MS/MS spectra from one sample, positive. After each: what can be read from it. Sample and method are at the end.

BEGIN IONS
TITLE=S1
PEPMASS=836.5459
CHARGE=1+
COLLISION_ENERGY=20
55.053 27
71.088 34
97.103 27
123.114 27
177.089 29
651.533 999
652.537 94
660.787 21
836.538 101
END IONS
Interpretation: PS 40:6, C46H78NO10P, [M+H]+; phosphatidylserine by its class-specific fragments. Retention 483 s.

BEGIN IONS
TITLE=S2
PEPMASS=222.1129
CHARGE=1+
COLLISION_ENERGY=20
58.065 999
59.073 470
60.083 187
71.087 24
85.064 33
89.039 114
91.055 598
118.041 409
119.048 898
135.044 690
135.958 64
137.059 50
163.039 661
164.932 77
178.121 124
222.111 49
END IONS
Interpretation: Composition C12H16NO3+; not identified further. Retention 483 s.
Peak formulas, by exact mass: 58.065: C3H8N+ | 89.039: C7H5+ | 91.055: C7H7+ | 118.041: C8H6O+• | 135.044: C8H7O2+ | 137.059: C8H9O2+ | 163.039: C9H7O3+ | 222.111: precursor

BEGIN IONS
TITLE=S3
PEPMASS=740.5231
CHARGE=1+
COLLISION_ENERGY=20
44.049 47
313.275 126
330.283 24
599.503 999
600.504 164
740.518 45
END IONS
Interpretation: phosphatidylethanolamine; PE 36:4; C41H74NO8P; [M+H]+. Retention 485 s.
Peak formulas, by exact mass: 44.049: C2H6N+ | 313.275: C19H37O3+ | 599.503: C39H67O4+ | 740.518: precursor

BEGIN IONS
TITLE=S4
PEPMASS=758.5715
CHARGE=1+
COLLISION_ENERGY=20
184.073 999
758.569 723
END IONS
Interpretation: C42H81NO8P+; most likely C42H80NO8P as [M+H]+. No structure assigned. Class: Glycerophospholipids. Retention 485 s.
Peak formulas, by exact mass: 184.073: C5H15NO4P+ | 758.569: precursor

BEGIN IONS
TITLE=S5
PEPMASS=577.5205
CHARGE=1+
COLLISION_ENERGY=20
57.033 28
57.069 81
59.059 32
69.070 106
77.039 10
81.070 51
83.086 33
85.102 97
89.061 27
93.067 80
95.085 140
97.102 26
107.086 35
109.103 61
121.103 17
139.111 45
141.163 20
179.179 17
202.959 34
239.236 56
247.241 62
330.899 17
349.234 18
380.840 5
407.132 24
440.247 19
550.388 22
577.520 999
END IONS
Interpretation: Composition C37H69O4+; not identified further. Class: Glycerolipids. Retention 487 s.
Peak formulas, by exact mass: 57.033: C3H5O+ | 57.069: C4H9+ | 69.070: C5H9+ | 77.039: C6H5+ | 81.070: C6H9+ | 83.086: C6H11+ | 85.102: C6H13+ | 95.085: C7H11+ | 97.102: C7H13+ | 107.086: C8H11+ | 139.111: C9H15O+ | 141.163: C10H21+ | 179.179: C13H23+ | 239.236: C16H31O+ | 577.520: precursor

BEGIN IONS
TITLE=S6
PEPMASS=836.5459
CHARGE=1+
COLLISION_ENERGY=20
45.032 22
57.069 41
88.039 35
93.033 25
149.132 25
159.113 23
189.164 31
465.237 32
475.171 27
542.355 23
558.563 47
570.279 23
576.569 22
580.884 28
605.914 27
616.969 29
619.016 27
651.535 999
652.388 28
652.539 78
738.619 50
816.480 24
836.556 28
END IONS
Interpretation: Level 3: PS 40:6 | C46H78NO10P | [M+H]+. Only the total of carbons and double bonds is known. Retention 487 s.
Peak formulas, by exact mass: 57.069: C4H9+ | 651.535: C43H71O4+

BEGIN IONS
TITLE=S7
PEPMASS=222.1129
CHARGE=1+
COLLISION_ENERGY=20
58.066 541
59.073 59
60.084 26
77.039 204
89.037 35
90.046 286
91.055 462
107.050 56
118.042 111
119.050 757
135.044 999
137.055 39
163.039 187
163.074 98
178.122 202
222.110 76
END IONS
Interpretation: Composition C12H16NO3+; not identified further. Retention 488 s.
Peak formulas, by exact mass: 77.039: C6H5+ | 90.046: C7H6+• | 107.050: C7H7O+ | 118.042: C8H6O+• | 119.050: C8H7O+ | 135.044: C8H7O2+ | 163.039: C9H7O3+ | 178.122: C11H16NO+ | 222.110: precursor

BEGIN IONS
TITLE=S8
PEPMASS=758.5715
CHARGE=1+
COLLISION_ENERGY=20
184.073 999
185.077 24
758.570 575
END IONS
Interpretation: [M+H]+ of PC 34:2, C42H80NO8P (rule-based lipid annotation). Only the total of carbons and double bonds is known. Retention 489 s.
Peak formulas, by exact mass: 184.073: C5H15NO4P+ | 758.570: precursor

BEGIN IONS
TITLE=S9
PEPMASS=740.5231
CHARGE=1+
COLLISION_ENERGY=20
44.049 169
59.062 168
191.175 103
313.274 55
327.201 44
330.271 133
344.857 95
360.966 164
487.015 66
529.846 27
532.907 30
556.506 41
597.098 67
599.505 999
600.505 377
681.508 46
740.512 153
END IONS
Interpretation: Lipid: PE 36:4 (C41H74NO8P, [M+H]+). Retention 490 s.
Peak formulas, by exact mass: 44.049: C2H6N+ | 313.274: C19H37O3+ | 599.505: C39H67O4+

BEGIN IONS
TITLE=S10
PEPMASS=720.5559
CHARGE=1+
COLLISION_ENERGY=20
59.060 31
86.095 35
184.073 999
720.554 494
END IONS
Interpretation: Level 3: PC 31:0 | C39H78NO8P | [M+H]+. Retention 491 s.
Peak formulas, by exact mass: 184.073: C5H15NO4P+ | 720.554: precursor

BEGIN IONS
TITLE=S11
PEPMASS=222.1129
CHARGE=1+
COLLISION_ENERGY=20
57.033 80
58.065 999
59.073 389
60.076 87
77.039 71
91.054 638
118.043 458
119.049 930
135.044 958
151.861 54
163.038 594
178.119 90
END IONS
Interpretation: Composition C12H16NO3+; not identified further. Retention 492 s.
Peak formulas, by exact mass: 57.033: C3H5O+ | 58.065: C3H8N+ | 77.039: C6H5+ | 91.054: C7H7+ | 119.049: C8H7O+ | 135.044: C8H7O2+ | 163.038: C9H7O3+

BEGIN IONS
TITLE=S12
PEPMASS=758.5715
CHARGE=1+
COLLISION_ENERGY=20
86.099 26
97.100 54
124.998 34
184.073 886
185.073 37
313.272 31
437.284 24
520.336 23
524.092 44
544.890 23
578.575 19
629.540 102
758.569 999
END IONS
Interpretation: [M+H]+ of PC 34:2, C42H80NO8P (rule-based lipid annotation). Retention 493 s.
Peak formulas, by exact mass: 97.100: C7H13+ | 184.073: C5H15NO4P+ | 758.569: precursor

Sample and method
Study organism: Mesocricetus auratus
Mass spectrometer: Agilent 6545 QTOF
This injection: material: Brain; chromatography: Reversed phase; Agilent InfinityLab Poroshell 120 EC-C18 (100 x 3mm,2.7um)
Project: Advanced Lipidomics Using UHPLC-ESI-QTOF-MS/MS Reveals Novel Lipids in Hibernating Syrian Hamsters
